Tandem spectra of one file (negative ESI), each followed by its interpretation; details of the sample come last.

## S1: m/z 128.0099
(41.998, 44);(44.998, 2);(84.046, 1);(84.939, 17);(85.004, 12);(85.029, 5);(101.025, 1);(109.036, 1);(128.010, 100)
The ion is C3H2N3O3-. It comes off at 5.2 min. Energy setting: 30.
Peaks:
  41.998 CNO- (loss of C2H2N2O2)
  44.998 CHO2- (loss of C2HN3O)
  85.004 C2HN2O2- (loss of HNCO)
  128.010 precursor

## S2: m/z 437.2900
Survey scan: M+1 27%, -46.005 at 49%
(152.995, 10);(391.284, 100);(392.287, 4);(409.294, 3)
The ion is C25H41O6-. Likely class: Steroids and steroid derivatives. It comes off at 5.2 min. Energy setting: 30.
Peaks:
  391.284 C24H39O4- (loss of CH2O2)

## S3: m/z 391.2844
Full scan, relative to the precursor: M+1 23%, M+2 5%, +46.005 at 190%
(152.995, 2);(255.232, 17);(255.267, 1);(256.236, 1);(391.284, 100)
The ion is C24H39O4-. Likely class: Steroids and steroid derivatives. May be an in-source fragment. It comes off at 5.2 min. Energy setting: 30.
Peaks:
  255.232 C16H31O2- (loss of C8H8O2)
  391.284 precursor

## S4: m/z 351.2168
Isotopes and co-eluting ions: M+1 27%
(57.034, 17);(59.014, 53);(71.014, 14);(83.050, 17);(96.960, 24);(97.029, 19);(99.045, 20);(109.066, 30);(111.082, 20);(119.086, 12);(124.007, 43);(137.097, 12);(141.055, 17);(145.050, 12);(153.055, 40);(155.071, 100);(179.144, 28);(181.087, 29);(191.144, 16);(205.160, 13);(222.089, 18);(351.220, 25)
The ion is C20H31O5-. It comes off at 5.2 min. Energy setting: 30.
Peaks:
  57.034 C3H5O-
  59.014 C2H3O2-
  71.014 C3H3O2-
  83.050 C5H7O-
  97.029 C5H5O2-
  99.045 C5H7O2-
  109.066 C7H9O-
  111.082 C7H11O-
  119.086 C9H11-
  137.097 C9H13O-
  141.055 C7H9O3-
  145.050 C6H9O4-
  153.055 C8H9O3- (loss of C12H22O2)
  155.071 C8H11O3- (loss of C12H20O2)
  179.144 C12H19O- (loss of C8H12O4)
  181.087 C10H13O3- (loss of C10H18O2)
  191.144 C13H19O- (loss of C7H12O4)
  205.160 C14H21O- (loss of C6H10O4)
  222.089 C12H14O4-•
  351.220 precursor

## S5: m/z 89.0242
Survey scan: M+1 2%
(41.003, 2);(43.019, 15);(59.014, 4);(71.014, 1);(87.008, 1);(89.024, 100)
The ion is C3H5O3-. It comes off at 5.2 min. Energy setting: 30.
Peaks:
  41.003 C2HO- (loss of CH4O2)
  43.019 C2H3O- (loss of CH2O2)
  59.014 C2H3O2- (loss of CH2O)
  71.014 C3H3O2- (loss of H2O)
  89.024 precursor

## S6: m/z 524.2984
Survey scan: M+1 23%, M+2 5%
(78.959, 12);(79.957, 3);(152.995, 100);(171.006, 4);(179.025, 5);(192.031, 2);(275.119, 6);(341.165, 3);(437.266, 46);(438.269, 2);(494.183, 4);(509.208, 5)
C24H48NO9P, seen as [M-H]-: LPS 18:0. The spectrum gives chain length, not branching or attachment site. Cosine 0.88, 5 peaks. It comes off at 5.2 min. Energy setting: 30.
Peaks:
  78.959 O3P-
  152.995 C3H6O5P-
  171.006 C3H8O6P-
  437.266 C21H42O7P- (loss of C3H5NO2)

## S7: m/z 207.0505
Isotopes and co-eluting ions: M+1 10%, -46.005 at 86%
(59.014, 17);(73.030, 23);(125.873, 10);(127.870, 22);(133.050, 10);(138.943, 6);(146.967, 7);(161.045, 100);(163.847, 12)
The ion is C7H11O7-. It comes off at 5.2 min. Energy setting: 30.
Peaks:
  59.014 C2H3O2- (loss of C5H8O5)
  73.030 C3H5O2- (loss of C4H6O5)
  133.050 C5H9O4- (loss of C2H2O3)
  161.045 C6H9O5- (loss of CH2O2)

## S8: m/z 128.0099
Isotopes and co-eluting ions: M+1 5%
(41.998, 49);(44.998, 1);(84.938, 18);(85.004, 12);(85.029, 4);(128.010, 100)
The ion is C3H2N3O3-. It comes off at 5.3 min. Energy setting: 30.
Peaks:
  41.998 CNO- (loss of C2H2N2O2)
  85.004 C2HN2O2- (loss of HNCO)
  128.010 precursor

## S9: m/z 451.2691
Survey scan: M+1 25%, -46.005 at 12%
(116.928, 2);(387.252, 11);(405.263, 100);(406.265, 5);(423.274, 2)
The ion is C25H39O7-. Likely class: Steroids and steroid derivatives. It comes off at 5.3 min. Energy setting: 30.
Peaks:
  387.252 C24H35O4- (loss of CH2O2 + H2O)
  405.263 C24H37O5- (loss of CH2O2)

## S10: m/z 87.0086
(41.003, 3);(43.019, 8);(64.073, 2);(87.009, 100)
The ion is C3H3O3-. It comes off at 5.3 min. Energy setting: 30.
Peaks:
  41.003 C2HO- (loss of CH2O2)
  43.019 C2H3O- (loss of CO2)
  87.009 precursor

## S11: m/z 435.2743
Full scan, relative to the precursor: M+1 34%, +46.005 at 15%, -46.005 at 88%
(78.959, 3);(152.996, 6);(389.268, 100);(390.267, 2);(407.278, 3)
The ion is C25H39O6-. Likely class: Steroids and steroid derivatives. It comes off at 5.3 min. Energy setting: 30.
Peaks:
  389.268 C24H37O4- (loss of CH2O2)

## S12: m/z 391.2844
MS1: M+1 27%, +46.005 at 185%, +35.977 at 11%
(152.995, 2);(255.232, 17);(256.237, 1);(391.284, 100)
The ion is C24H39O4-. It comes off at 5.3 min. Energy setting: 30.
Peaks:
  255.232 C16H31O2- (loss of C8H8O2)
  391.284 precursor

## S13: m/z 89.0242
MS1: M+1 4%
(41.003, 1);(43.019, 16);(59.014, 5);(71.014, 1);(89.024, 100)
The ion is C3H5O3-. It comes off at 5.3 min. Energy setting: 30.
Peaks:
  41.003 C2HO- (loss of CH4O2)
  43.019 C2H3O- (loss of CH2O2)
  59.014 C2H3O2- (loss of CH2O)
  71.014 C3H3O2- (loss of H2O)
  89.024 precursor

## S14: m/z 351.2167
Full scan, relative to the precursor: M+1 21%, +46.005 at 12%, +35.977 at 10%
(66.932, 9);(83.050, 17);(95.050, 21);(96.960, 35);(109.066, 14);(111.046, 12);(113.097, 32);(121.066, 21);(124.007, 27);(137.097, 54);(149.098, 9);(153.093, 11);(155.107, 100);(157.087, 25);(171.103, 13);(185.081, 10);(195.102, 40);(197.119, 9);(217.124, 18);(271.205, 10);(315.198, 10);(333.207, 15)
The ion is C20H31O5-. It comes off at 5.3 min. Energy setting: 30.
Peaks:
  83.050 C5H7O-
  95.050 C6H7O-
  109.066 C7H9O-
  111.046 C6H7O2-
  113.097 C7H13O-
  121.066 C8H9O-
  137.097 C9H13O-
  149.098 C10H13O-
  153.093 C9H13O2- (loss of C11H18O3)
  155.107 C9H15O2- (loss of C11H16O3)
  157.087 C8H13O3- (loss of C12H18O2)
  171.103 C9H15O3- (loss of C11H16O2)
  185.081 C9H13O4- (loss of C11H18O)
  195.102 C11H15O3- (loss of C9H16O2)
  217.124 C14H17O2- (loss of C6H14O3)
  333.207 C20H29O4- (loss of H2O)

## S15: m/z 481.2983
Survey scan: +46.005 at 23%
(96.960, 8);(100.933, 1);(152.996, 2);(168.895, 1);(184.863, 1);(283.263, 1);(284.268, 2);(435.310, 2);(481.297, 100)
C27H45O5S-; most likely C27H46O5S as [M-H]-. No structure assigned. It comes off at 5.3 min. Energy setting: 30.
Peaks:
  96.960 HO4S-
  283.263 C18H35O2- (loss of C9H10O3S)
  435.310 C26H43O5- (loss of CH2S)
  481.297 precursor
Possible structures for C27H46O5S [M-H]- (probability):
  larsucosterol, CC(CCCC(C)(C)O)C1CCC2C3CC=C4CC(OS(=O)(=O)O)CCC4(C)C3CCC12C 22%
  hydroxycholesterol 24-sulfate, CC(C)C(CCC(C)C1CCC2C3CC=C4CC(O)CCC4(C)C3CCC12C)OS(=O)(=O)O 12%
  CC(C)CCCC(C)C1CCC2C3CC4OC45CC(OS(=O)(=O)O)CCC5(C)C3CCC12C 10%
  CC(C)CCCC(C)C1CCC2C3C(O)C=C4CC(OS(=O)(=O)O)CCC4(C)C3CCC12C 9%
  something else 47%

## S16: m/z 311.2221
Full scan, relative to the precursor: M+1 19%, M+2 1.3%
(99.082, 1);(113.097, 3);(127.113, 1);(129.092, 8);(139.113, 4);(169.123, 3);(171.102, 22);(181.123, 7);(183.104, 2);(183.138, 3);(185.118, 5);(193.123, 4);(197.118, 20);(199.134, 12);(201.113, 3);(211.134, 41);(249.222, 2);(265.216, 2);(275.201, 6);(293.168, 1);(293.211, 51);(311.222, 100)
The ion is C18H31O4-. It comes off at 5.3 min. Energy setting: 30.
Peaks:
  113.097 C7H13O- (loss of C11H18O3)
  129.092 C7H13O2- (loss of C11H18O2)
  139.113 C9H15O- (loss of C9H16O3)
  169.123 C10H17O2- (loss of C8H14O2)
  171.102 C9H15O3- (loss of C9H16O)
  181.123 C11H17O2- (loss of C7H14O2)
  183.138 C11H19O2- (loss of C7H12O2)
  185.118 C10H17O3- (loss of C8H14O)
  193.123 C12H17O2- (loss of C6H14O2)
  197.118 C11H17O3- (loss of C7H14O)
  199.134 C11H19O3- (loss of C7H12O)
  201.113 C10H17O4- (loss of C8H14)
  211.134 C12H19O3- (loss of C6H12O)
  275.201 C18H27O2- (loss of 2 H2O)
  293.211 C18H29O3- (loss of H2O)
  311.222 precursor

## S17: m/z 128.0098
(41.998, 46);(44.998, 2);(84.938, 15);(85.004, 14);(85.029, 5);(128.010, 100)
The ion is C3H2N3O3-. It comes off at 5.3 min. Energy setting: 30.
Peaks:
  41.998 CNO- (loss of C2H2N2O2)
  85.004 C2HN2O2- (loss of HNCO)
  128.010 precursor

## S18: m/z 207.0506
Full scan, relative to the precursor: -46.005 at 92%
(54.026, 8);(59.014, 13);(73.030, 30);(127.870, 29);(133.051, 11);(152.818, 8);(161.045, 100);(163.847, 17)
The ion is C7H11O7-. It comes off at 5.3 min. Energy setting: 30.
Peaks:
  59.014 C2H3O2- (loss of C5H8O5)
  73.030 C3H5O2- (loss of C4H6O5)
  133.051 C5H9O4- (loss of C2H2O3)
  161.045 C6H9O5- (loss of CH2O2)

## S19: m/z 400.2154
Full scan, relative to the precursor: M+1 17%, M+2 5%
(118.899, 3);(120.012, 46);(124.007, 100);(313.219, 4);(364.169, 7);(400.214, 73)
Best ion formula, uncertain: C20H34NO5S-. Likely class: Fatty Acyls. It comes off at 5.3 min. Energy setting: 30.
Peaks:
  120.012 C3H6NO2S-
  124.007 C2H6NO3S-
  400.214 precursor

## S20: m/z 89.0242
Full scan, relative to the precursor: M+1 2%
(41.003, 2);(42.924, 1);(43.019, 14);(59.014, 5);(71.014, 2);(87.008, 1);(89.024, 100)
The ion is C3H5O3-. It comes off at 5.4 min. Energy setting: 30.
Peaks:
  41.003 C2HO- (loss of CH4O2)
  43.019 C2H3O- (loss of CH2O2)
  59.014 C2H3O2- (loss of CH2O)
  71.014 C3H3O2- (loss of H2O)
  89.024 precursor

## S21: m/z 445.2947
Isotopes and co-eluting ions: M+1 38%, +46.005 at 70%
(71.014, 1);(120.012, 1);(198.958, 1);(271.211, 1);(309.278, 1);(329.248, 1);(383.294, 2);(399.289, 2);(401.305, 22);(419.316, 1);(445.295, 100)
The ion is C27H41O5-. It comes off at 5.4 min. Energy setting: 30.
Peaks:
  329.248 C22H33O2- (loss of C5H8O3)
  383.294 C26H39O2- (loss of CH2O3)
  399.289 C26H39O3- (loss of CH2O2)
  401.305 C26H41O3- (loss of CO2)
  445.295 precursor

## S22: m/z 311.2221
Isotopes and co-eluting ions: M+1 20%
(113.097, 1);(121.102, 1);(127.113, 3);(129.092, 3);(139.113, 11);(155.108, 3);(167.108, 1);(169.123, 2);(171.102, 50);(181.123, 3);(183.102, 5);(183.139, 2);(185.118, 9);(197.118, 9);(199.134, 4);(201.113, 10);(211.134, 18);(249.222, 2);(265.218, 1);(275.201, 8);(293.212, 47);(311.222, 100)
The ion is C18H31O4-. It comes off at 5.4 min. Energy setting: 30.
Peaks:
  127.113 C8H15O- (loss of C10H16O3)
  129.092 C7H13O2- (loss of C11H18O2)
  139.113 C9H15O- (loss of C9H16O3)
  155.108 C9H15O2- (loss of C9H16O2)
  171.102 C9H15O3- (loss of C9H16O)
  181.123 C11H17O2- (loss of C7H14O2)
  183.102 C10H15O3- (loss of C8H16O)
  185.118 C10H17O3- (loss of C8H14O)
  197.118 C11H17O3- (loss of C7H14O)
  199.134 C11H19O3- (loss of C7H12O)
  201.113 C10H17O4- (loss of C8H14)
  211.134 C12H19O3- (loss of C6H12O)
  275.201 C18H27O2- (loss of 2 H2O)
  293.212 C18H29O3- (loss of H2O)
  311.222 precursor

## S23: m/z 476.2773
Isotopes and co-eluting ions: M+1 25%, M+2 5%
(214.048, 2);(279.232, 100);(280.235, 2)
C23H43NO7P-; most likely C23H44NO7P as [M-H]-. No structure assigned. Likely class: Glycerophospholipids. It comes off at 5.4 min. Energy setting: 30.
Peaks:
  279.232 C18H31O2- (loss of C5H12NO5P)

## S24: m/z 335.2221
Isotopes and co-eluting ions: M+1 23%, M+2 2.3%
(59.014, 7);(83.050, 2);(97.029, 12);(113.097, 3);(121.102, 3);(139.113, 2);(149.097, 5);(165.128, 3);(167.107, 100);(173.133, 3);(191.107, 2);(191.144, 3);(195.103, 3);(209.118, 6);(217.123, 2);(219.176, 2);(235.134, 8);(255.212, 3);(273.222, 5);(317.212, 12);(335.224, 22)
The ion is C20H31O4-. Likely class: Fatty Acyls. It comes off at 5.4 min. Energy setting: 30.
Peaks:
  59.014 C2H3O2-
  97.029 C5H5O2-
  149.097 C10H13O- (loss of C10H18O3)
  167.107 C10H15O2- (loss of C10H16O2)
  209.118 C12H17O3- (loss of C8H14O)
  235.134 C14H19O3- (loss of C6H12O)
  273.222 C19H29O- (loss of CH2O3)
  317.212 C20H29O3- (loss of H2O)
  335.224 precursor

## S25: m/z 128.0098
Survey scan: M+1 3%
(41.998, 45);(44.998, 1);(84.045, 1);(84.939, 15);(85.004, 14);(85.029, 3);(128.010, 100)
The ion is C3H2N3O3-. It comes off at 5.4 min. Energy setting: 30.
Peaks:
  41.998 CNO- (loss of C2H2N2O2)
  85.004 C2HN2O2- (loss of HNCO)
  128.010 precursor

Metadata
Organism: Mus musculus
Acquired on: Thermo Orbitrap Exploris 120
Preparation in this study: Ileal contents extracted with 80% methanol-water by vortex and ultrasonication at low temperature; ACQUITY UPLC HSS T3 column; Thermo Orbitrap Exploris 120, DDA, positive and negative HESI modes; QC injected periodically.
Time: 8 weeks
Extract: 80% methanol-water
Treatment: sodium fluoride (gavage)
Dose: 12 mg/kg
Material: ileal contents
Strain: C57BL/6J
Title: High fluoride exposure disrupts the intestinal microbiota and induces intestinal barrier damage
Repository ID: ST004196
